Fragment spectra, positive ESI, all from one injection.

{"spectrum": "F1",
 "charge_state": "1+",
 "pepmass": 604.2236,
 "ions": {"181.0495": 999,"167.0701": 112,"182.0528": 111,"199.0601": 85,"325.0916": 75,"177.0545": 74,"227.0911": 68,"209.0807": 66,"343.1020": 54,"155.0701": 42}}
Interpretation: Ion C26H38NO15+, likely [M+NH4]+ of C26H34O15; structure open. Class: Tannins. (p = 1.00). RT 124 s.
Structure candidates for C26H34O15 [M+NH4]+, most likely first: COc1cc(C(=O)OCC2OC(OC(CO)C(O)c3cc(OC)c(O)c(OC)c3)C(O)C(O)C2O)cc(OC)c1O, p=45%; COc1cc(C(=O)OCC2OC(Oc3c(OC)cc(C(O)C(O)CO)cc3OC)C(O)C(O)C2O)cc(OC)c1O (in silico), p=10%; other, p=45%
Assigned peaks: 155.0701 = C8H11O3+; 167.0701 = C9H11O3+; 177.0545 = C10H9O3+; 181.0495 = C9H9O4+; 199.0601 = C9H11O5+; 209.0807 = C11H13O4+; 227.0911 = C11H15O5+; 325.0916 = C15H17O8+; 343.1020 = C15H19O9+

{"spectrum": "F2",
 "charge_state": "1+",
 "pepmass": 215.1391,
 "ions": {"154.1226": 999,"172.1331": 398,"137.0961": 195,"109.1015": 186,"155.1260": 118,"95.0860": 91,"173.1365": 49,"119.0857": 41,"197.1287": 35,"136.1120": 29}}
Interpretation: Ion C10H19N2O3+, likely [M+H]+ of C10H18N2O3; structure open. (p = 0.95). RT 136 s.
Structure candidates for C10H18N2O3 [M+H]+, most likely first: Dethiobiotin, CC1NC(=O)NC1CCCCCC(=O)O, p=39%; 2-[1-[(carbamoylamino)methyl]cyclohexyl]acetic acid, NC(=O)NCC1(CC(=O)O)CCCCC1, p=4%; other, p=57%
Assigned peaks: 95.0860 = C7H11+ (C3H8N2O3 lost); 109.1015 = C8H13+ (C2H6N2O3 lost); 119.0857 = C9H11+ (CH8N2O3 lost); 137.0961 = C9H13O+ (CH6N2O2 lost); 154.1226 = C9H16NO+ (CH3NO2 lost); 172.1331 = C9H18NO2+ (HNCO lost)

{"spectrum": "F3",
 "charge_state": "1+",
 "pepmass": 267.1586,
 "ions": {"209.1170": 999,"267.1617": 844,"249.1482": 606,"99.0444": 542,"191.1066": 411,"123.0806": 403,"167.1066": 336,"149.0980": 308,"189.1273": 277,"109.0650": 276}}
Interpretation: No confident match or formula. RT 119 s.

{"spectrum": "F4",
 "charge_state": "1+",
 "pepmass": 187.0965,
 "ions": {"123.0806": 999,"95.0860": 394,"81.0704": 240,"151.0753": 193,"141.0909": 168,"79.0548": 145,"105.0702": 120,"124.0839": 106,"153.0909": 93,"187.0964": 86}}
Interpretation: Composition C9H15O4+; not identified further. (p = 1.00). RT 126 s.
Assigned peaks: 79.0548 = C6H7+ (C3H8O4 lost); 81.0704 = C6H9+ (C3H6O4 lost); 95.0860 = C7H11+ (C2H4O4 lost); 105.0702 = C8H9+ (CH6O4 lost); 141.0909 = C8H13O2+ (CH2O2 lost); 151.0753 = C9H11O2+ (2 H2O lost); 187.0964 = C9H15O4+ (precursor)

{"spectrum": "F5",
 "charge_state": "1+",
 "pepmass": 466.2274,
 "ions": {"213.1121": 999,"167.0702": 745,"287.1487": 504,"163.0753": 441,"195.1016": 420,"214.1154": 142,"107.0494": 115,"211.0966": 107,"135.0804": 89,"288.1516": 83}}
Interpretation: Ion C20H36NO11+, likely [M+NH4]+ of C20H32O11; structure open. (p = 1.00). RT 125 s.
Structure candidates for C20H32O11 [M+NH4]+, most likely first: COc1cc(CCCO)cc(OC)c1OC(CO)COC1OC(CO)C(O)C(O)C1O (in silico), p=14%; COc1cc(OC(CO)COC2OC(CO)C(O)C(O)C2O)c(OC)cc1CCCO, p=6%; other, p=80%
Assigned peaks: 107.0494 = C7H7O+; 135.0804 = C9H11O+; 163.0753 = C10H11O2+; 167.0702 = C9H11O3+; 195.1016 = C11H15O3+; 211.0966 = C11H15O4+; 213.1121 = C11H17O4+; 287.1487 = C14H23O6+ (C6H13NO5 lost)

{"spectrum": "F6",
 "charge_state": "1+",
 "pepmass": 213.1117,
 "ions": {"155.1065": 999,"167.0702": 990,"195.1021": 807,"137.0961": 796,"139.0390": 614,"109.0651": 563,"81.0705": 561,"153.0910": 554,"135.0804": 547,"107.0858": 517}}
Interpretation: Composition C11H17O4+; not identified further. (p = 0.99). RT 126 s.
Assigned peaks: 81.0705 = C6H9+ (C5H8O4 lost); 107.0858 = C8H11+ (C3H6O4 lost); 109.0651 = C7H9O+ (C4H8O3 lost); 135.0804 = C9H11O+ (C2H6O3 lost); 137.0961 = C9H13O+ (C2H4O3 lost); 139.0390 = C7H7O3+ (C4H10O lost); 153.0910 = C9H13O2+ (C2H4O2 lost); 155.1065 = C9H15O2+ (C2H2O2 lost); 167.0702 = C9H11O3+ (C2H6O lost); 195.1021 = C11H15O3+ (H2O lost)

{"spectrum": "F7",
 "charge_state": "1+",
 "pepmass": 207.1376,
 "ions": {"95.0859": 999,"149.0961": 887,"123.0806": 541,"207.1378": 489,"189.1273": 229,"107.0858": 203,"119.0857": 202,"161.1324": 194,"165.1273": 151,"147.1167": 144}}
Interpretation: Composition C13H19O2+; not identified further. (p = 1.00). RT 121 s.
Assigned peaks: 95.0859 = C7H11+ (C6H8O2 lost); 107.0858 = C8H11+ (C5H8O2 lost); 119.0857 = C9H11+ (C4H8O2 lost); 147.1167 = C11H15+ (C2H4O2 lost); 149.0961 = C10H13O+ (C3H6O lost); 161.1324 = C12H17+ (CH2O2 lost); 165.1273 = C11H17O+ (C2H2O lost); 189.1273 = C13H17O+ (H2O lost); 207.1378 = C13H19O2+ (precursor)

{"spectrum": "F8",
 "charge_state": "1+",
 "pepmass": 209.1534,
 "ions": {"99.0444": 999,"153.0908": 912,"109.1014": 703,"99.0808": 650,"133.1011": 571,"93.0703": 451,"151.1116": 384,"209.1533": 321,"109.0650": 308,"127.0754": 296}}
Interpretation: Composition C13H21O2+; not identified further. (p = 1.00). RT 133 s.
Assigned peaks: 93.0703 = C7H9+ (C6H12O2 lost); 99.0444 = C5H7O2+ (C8H14 lost); 99.0808 = C6H11O+ (C7H10O lost); 109.0650 = C7H9O+ (C6H12O lost); 109.1014 = C8H13+ (C5H8O2 lost); 127.0754 = C7H11O2+ (C6H10 lost); 133.1011 = C10H13+ (C3H8O2 lost); 151.1116 = C10H15O+ (C3H6O lost); 153.0908 = C9H13O2+ (C4H8 lost); 209.1533 = C13H21O2+ (precursor)

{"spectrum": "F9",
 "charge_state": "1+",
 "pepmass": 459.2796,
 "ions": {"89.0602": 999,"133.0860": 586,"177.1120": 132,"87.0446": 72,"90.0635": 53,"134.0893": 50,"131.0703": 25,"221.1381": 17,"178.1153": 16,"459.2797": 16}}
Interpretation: C20H42O11, [M+H]+: decaethylene glycol or an isomer (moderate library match). OCCOCCOCCOCCOCCOCCOCCOCCOCCOCCO. Belongs to Organooxygen compounds. RT 135 s.
Assigned peaks: 87.0446 = C4H7O2+; 89.0602 = C4H9O2+; 131.0703 = C6H11O3+; 133.0860 = C6H13O3+; 177.1120 = C8H17O4+; 221.1381 = C10H21O5+; 459.2797 = C20H43O11+ (precursor)

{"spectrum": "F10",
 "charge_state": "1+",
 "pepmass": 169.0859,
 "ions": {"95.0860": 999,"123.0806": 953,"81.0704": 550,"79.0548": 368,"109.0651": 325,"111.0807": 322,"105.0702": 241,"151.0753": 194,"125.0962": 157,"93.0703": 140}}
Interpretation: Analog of Terrein (CCCC1CC(=O)C(=O)C1=O); mass difference +14.0157, +CH2. (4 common, 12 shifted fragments) So [M+H]+ of C9H12O3. Treat the relationship as a lead only. RT 126 s.
Assigned peaks: 79.0548 = C6H7+ (C3H6O3 lost); 81.0704 = C6H9+ (C3H4O3 lost); 93.0703 = C7H9+ (C2H4O3 lost); 95.0860 = C7H11+ (C2H2O3 lost); 105.0702 = C8H9+ (CH2O2 + H2O lost); 109.0651 = C7H9O+ (C2H4O2 lost); 111.0807 = C7H11O+ (C2H2O2 lost); 151.0753 = C9H11O2+ (H2O lost)

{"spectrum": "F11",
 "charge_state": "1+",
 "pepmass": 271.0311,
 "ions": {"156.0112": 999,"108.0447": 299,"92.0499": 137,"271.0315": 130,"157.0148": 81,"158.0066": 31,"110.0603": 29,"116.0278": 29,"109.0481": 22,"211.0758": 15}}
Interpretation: Putatively sulfamethizole (C9H10N4O2S2, [M+H]+): Cc1nnc(NS(=O)(=O)c2ccc(N)cc2)s1. Compound class: Benzene and substituted derivatives. RT 130 s.
Assigned peaks: 92.0499 = C6H6N+ from *c1ccc(N)cc1; 108.0447 = C6H6NO+ (C3H5N3OS2 lost); 116.0278 = C3H6N3S+ (C6H5NO2S lost); 156.0112 = C6H6NO2S+ from *S(=O)(=O)c1ccc(N)cc1; 271.0315 = C9H11N4O2S2+ (precursor)

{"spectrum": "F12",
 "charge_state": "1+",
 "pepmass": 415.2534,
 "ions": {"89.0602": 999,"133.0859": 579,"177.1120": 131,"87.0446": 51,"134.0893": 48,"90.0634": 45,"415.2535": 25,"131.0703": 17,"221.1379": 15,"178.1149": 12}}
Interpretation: [M+H]+ of C18H38O10. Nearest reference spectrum Nonaethylene glycol, OCCOCCOCCOCCOCCOCCOCCOCCOCCO; the fit is partial, so an isomer is as likely. (Organooxygen compounds). RT 129 s.
Assigned peaks: 87.0446 = C4H7O2+; 89.0602 = C4H9O2+; 131.0703 = C6H11O3+; 133.0859 = C6H13O3+; 177.1120 = C8H17O4+; 221.1379 = C10H21O5+ (C8H18O5 lost); 415.2535 = C18H39O10+ (precursor)

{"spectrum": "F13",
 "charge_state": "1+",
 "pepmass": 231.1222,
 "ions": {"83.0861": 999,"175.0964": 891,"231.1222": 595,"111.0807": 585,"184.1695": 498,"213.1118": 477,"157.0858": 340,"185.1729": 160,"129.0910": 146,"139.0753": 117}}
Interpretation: Ion C11H19O5+, likely [M+H]+ of C11H18O5; structure open. (p = 0.81). RT 137 s.
Structure candidates for C11H18O5 [M+H]+, most likely first: 8-(oxiran-2-ylmethoxy)-8-oxooctanoic acid, O=C(O)CCCCCCC(=O)OCC1CO1, p=23%; other, p=77%
Assigned peaks: 83.0861 = C6H11+ (C5H8O5 lost); 111.0807 = C7H11O+ (C4H8O4 lost); 129.0910 = C7H13O2+ (C4H6O3 lost); 139.0753 = C8H11O2+ (C3H8O3 lost); 157.0858 = C8H13O3+ (C3H6O2 lost); 175.0964 = C8H15O4+ (C3H4O lost); 213.1118 = C11H17O4+ (H2O lost); 231.1222 = C11H19O5+ (precursor)

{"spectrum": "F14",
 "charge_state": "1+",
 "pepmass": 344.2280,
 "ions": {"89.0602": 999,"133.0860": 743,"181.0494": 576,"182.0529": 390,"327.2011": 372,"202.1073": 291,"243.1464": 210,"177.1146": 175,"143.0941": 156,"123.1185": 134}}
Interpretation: Composition C14H34NO8+; not identified further. (p = 1.00). RT 128 s.
Assigned peaks: 89.0602 = C4H9O2+; 133.0860 = C6H13O3+; 177.1146 = C11H15NO+•; 327.2011 = C14H31O8+ (NH3 lost)

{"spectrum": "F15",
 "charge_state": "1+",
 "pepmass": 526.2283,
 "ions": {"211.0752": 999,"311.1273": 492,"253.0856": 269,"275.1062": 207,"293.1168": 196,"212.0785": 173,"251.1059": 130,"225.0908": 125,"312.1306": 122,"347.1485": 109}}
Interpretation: Ion C25H36NO11+, likely [M+NH4]+ of C25H32O11; structure open. Class: Diarylheptanoids. (p = 0.94). RT 118 s.
Assigned peaks: 211.0752 = C14H11O2+; 225.0908 = C15H13O2+; 251.1059 = C17H15O2+; 253.0856 = C16H13O3+; 275.1062 = C19H15O2+; 347.1485 = C19H23O6+ (C6H13NO5 lost)

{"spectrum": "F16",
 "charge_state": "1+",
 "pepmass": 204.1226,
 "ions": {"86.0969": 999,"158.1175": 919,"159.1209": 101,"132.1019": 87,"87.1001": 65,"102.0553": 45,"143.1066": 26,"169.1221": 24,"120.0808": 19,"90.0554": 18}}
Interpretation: Composition C9H18NO4+; not identified further. Class: Carboxylic acids and derivatives. (p = 1.00). RT 136 s.
Assigned peaks: 86.0969 = C5H12N+ (C4H6O4 lost); 102.0553 = C4H8NO2+ (C5H10O2 lost); 132.1019 = C6H14NO2+ (C3H4O2 lost); 158.1175 = C8H16NO2+ (CH2O2 lost)

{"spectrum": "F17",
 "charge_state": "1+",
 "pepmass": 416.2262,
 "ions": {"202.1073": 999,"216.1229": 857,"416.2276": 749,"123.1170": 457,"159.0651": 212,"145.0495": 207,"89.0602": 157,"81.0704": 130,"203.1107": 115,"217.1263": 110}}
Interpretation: Ion C20H34NO8+, likely [M+H]+ of C20H33NO8; structure open. (p = 0.96). RT 134 s.
Assigned peaks: 81.0704 = C6H9+; 89.0602 = C4H9O2+; 123.1170 = C9H15+; 145.0495 = C6H9O4+; 159.0651 = C7H11O4+; 202.1073 = C9H16NO4+; 216.1229 = C10H18NO4+; 416.2276 = C20H34NO8+ (precursor)

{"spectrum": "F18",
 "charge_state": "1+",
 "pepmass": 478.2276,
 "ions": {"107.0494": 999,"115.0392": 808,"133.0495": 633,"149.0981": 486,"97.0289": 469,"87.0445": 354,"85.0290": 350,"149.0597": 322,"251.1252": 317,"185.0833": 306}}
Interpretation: Composition C21H36NO11+; not identified further. Class: Fatty Acyls. (p = 0.96). RT 118 s.
Assigned peaks: 85.0290 = C4H5O2+; 87.0445 = C4H7O2+; 97.0289 = C5H5O2+; 107.0494 = C7H7O+; 115.0392 = C5H7O3+; 133.0495 = C5H9O4+; 149.0597 = C9H9O2+; 185.0833 = C12H11NO+•

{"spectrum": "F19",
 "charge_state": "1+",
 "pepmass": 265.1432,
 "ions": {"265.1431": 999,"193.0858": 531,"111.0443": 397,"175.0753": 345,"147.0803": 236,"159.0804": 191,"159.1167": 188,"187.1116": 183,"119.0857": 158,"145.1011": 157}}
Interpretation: Composition C15H21O4+; not identified further. (p = 1.00). RT 127 s.
Assigned peaks: 111.0443 = C6H7O2+ (C9H14O2 lost); 119.0857 = C9H11+ (C6H10O4 lost); 145.1011 = C11H13+ (C4H8O4 lost); 147.0803 = C10H11O+ (C5H10O3 lost); 159.0804 = C11H11O+ (C4H10O3 lost); 159.1167 = C12H15+ (C3H6O4 lost); 175.0753 = C11H11O2+ (C4H10O2 lost); 187.1116 = C13H15O+ (C2H6O3 lost); 193.0858 = C11H13O3+ (C4H8O lost); 265.1431 = C15H21O4+ (precursor)

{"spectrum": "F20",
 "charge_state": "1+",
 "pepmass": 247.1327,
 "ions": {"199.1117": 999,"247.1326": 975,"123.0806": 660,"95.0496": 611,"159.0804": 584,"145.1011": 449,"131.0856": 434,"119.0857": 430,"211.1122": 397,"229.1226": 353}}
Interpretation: Composition C15H19O3+; not identified further. (p = 1.00). RT 127 s.
Assigned peaks: 95.0496 = C6H7O+ (C9H12O2 lost); 119.0857 = C9H11+ (C6H8O3 lost); 131.0856 = C10H11+ (C5H8O3 lost); 145.1011 = C11H13+ (C4H6O3 lost); 159.0804 = C11H11O+ (C4H8O2 lost); 199.1117 = C14H15O+ (CH4O2 lost); 211.1122 = C15H15O+ (2 H2O lost); 229.1226 = C15H17O2+ (H2O lost); 247.1326 = C15H19O3+ (precursor)

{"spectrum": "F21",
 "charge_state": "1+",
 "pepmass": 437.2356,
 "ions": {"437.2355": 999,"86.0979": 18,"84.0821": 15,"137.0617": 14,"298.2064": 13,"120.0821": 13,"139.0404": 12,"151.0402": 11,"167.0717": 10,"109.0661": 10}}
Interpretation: Unknown. RT 134 s.

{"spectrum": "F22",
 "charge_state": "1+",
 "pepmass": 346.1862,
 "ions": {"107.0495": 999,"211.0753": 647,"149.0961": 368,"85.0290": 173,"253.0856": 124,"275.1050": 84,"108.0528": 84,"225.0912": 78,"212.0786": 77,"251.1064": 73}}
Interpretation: Ion C16H28NO7+, likely [M+NH4]+ of C16H24O7; structure open. (p = 0.99). RT 132 s.
Structure candidates for C16H24O7 [M+NH4]+, most likely first: Rhododendrin, CC(CCc1ccc(O)cc1)OC1OC(CO)C(O)C(O)C1O, p=46%; CC(O)CCc1ccc(OC2OC(CO)C(O)C(O)C2O)cc1, p=17%; other, p=37%
Assigned peaks: 85.0290 = C4H5O2+; 107.0495 = C7H7O+; 149.0961 = C10H13O+ (C6H15NO6 lost)

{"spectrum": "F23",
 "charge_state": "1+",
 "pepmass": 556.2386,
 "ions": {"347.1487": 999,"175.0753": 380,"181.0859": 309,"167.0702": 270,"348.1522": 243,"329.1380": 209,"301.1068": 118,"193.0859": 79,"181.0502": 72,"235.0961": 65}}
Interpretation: Ion C26H38NO12+, likely [M+NH4]+ of C26H34O12; structure open. Class: 2-arylbenzofuran flavonoids. (p = 0.99). RT 128 s.
Assigned peaks: 167.0702 = C9H11O3+; 175.0753 = C11H11O2+; 181.0502 = C9H9O4+; 181.0859 = C10H13O3+; 193.0859 = C11H13O3+; 235.0961 = C13H15O4+; 301.1068 = C17H17O5+; 329.1380 = C19H21O5+; 347.1487 = C19H23O6+

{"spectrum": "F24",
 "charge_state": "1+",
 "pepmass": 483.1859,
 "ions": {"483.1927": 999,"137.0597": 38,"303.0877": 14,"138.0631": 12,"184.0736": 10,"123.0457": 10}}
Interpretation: No confident match or formula. RT 133 s.

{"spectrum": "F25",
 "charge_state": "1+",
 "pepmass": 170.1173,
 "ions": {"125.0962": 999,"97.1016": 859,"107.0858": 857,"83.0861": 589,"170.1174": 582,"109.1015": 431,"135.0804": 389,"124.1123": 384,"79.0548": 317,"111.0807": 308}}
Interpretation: Composition C9H16NO2+; not identified further. (p = 1.00). RT 132 s.
Assigned peaks: 79.0548 = C6H7+ (C3H9NO2 lost); 83.0861 = C6H11+ (C3H5NO2 lost); 97.1016 = C7H13+ (C2H3NO2 lost); 107.0858 = C8H11+ (CH5NO2 lost); 109.1015 = C8H13+ (CH3NO2 lost); 111.0807 = C7H11O+ (C2H5NO lost); 124.1123 = C8H14N+ (CH2O2 lost); 135.0804 = C9H11O+ (H2O + NH3 lost); 170.1174 = C9H16NO2+ (precursor)

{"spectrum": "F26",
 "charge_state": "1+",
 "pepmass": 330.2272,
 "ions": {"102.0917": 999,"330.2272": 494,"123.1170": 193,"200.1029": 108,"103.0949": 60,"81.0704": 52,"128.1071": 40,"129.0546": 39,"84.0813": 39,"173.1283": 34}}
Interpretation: Ion C17H32NO5+, likely [M+H]+ of C17H31NO5; structure open. Class: Fatty Acyls. (p = 0.90). RT 134 s.
Structure candidates for C17H31NO5 [M+H]+, most likely first: CCOC(=O)CCC(=O)OC1CC(C)(C)N(CCO)C(C)(C)C1 (in silico), p=20%; CCOC(=O)CCC(=O)OC(C)N1C(C)(C)CC(O)CC1(C)C, p=3%; other, p=77%
Assigned peaks: 81.0704 = C6H9+; 102.0917 = C5H12NO+; 123.1170 = C9H15+; 128.1071 = C7H14NO+; 330.2272 = C17H32NO5+ (precursor)

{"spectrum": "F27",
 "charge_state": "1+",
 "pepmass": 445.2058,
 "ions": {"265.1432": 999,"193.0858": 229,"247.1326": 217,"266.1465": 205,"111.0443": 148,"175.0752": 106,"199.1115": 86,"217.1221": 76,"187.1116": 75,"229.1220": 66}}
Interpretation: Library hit: CC(C=CC1(O)C2(C)COC1(C)CC(OC1OC(CO)C(O)C(O)C1O)C2)=CC(=O)O; C21H32O10; [M+H]+. No standard was run, so an isomer is possible. Compound class: Lipids and lipid-like molecules / Prenol lipids. RT 128 s.
Assigned peaks: 111.0443 = C6H7O2+; 175.0752 = C11H11O2+; 187.1116 = C13H15O+; 193.0858 = C11H13O3+; 199.1115 = C14H15O+; 217.1221 = C14H17O2+; 229.1220 = C15H17O2+; 247.1326 = C15H19O3+ (C6H14O7 lost); 265.1432 = C15H21O4+ (C6H12O6 lost)

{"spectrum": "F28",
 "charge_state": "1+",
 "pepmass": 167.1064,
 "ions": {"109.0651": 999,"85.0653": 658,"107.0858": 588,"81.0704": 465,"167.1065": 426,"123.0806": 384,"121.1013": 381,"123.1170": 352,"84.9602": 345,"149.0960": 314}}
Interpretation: Composition C10H15O2+; not identified further. (p = 1.00). RT 137 s.
Assigned peaks: 81.0704 = C6H9+ (C4H6O2 lost); 85.0653 = C5H9O+ (C5H6O lost); 107.0858 = C8H11+ (C2H4O2 lost); 109.0651 = C7H9O+ (C3H6O lost); 121.1013 = C9H13+ (CH2O2 lost); 123.1170 = C9H15+ (CO2 lost); 149.0960 = C10H13O+ (H2O lost); 167.1065 = C10H15O2+ (precursor)

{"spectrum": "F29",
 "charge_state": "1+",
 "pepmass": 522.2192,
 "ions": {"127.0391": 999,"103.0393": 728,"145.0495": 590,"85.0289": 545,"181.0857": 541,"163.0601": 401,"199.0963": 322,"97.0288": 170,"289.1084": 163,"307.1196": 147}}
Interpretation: Ion C22H36NO13+, likely [M+NH4]+ of C22H32O13; structure open. (p = 0.99). RT 121 s.
Assigned peaks: 85.0289 = C4H5O2+; 97.0288 = C5H5O2+; 103.0393 = C4H7O3+; 127.0391 = C6H7O3+; 145.0495 = C6H9O4+; 163.0601 = C6H11O5+; 181.0857 = C10H13O3+; 199.0963 = C10H15O4+

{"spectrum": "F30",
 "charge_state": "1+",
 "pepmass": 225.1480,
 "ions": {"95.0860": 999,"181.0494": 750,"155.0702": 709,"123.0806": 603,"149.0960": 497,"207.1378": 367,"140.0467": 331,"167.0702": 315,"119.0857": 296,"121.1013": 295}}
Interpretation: Ion C13H21O3+, likely [M+H]+ of C13H20O3; structure open. (p = 0.96). RT 123 s.
Assigned peaks: 95.0860 = C7H11+ (C6H10O3 lost); 119.0857 = C9H11+ (C4H10O3 lost); 121.1013 = C9H13+ (C4H8O3 lost); 140.0467 = C7H8O3+•; 149.0960 = C10H13O+ (C3H8O2 lost); 155.0702 = C8H11O3+ (C5H10 lost); 167.0702 = C9H11O3+ (C4H10 lost); 207.1378 = C13H19O2+ (H2O lost)

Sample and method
Sample origin: Homo sapiens
MS platform: Q Exactive
Preparation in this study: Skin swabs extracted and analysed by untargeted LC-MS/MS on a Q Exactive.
Material: skin swab
Data set: MS Person Group 2
Tags: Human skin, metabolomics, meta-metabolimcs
